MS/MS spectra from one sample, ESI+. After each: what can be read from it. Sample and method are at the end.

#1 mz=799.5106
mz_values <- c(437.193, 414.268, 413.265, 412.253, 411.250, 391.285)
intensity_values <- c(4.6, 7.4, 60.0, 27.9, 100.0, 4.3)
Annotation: Fragment formulas: 413.265 C24H38NaO4+, 391.285 C24H39O4+. The ion is C48H72NaO8+. Confidence 1.00. Eluted at 350 s.

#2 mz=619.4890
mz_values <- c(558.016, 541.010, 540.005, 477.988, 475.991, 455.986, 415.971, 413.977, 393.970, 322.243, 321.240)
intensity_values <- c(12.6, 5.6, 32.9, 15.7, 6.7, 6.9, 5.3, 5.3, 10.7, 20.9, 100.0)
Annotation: The ion is C36H68NaO6+. Confidence 0.90. Eluted at 443 s.

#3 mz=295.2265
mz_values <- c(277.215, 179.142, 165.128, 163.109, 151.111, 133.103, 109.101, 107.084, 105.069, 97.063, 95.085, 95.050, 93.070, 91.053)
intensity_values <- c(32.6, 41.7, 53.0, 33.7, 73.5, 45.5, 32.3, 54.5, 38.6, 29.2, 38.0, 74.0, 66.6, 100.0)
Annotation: The ion is C18H31O3+. Confidence 1.00. Eluted at 408 s.

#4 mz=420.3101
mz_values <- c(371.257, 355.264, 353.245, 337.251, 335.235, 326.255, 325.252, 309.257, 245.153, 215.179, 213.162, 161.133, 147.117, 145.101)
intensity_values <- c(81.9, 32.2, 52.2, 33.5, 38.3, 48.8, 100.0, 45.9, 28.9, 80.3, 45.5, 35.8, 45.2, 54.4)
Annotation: Tentative composition C25H42NO4+. Likely class: Steroids and steroid derivatives. Confidence 0.66. Eluted at 408 s.

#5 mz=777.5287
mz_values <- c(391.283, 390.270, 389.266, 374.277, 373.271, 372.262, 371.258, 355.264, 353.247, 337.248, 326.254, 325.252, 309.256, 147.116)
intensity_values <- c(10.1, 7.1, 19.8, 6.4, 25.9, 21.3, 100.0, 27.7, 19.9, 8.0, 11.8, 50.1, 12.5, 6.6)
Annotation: The ion is C48H73O8+. Likely class: Steroids and steroid derivatives. Confidence 0.98. Eluted at 348 s.

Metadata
Sample origin: Mus musculus
Mass spectrometer: maXis
Sample metadata: treatment: drinking water only (control); material: feces; time: day after treatment: d8; treatment stage: Post-treatment; method: C18 reverse phase, positive ESI LC-MS/MS
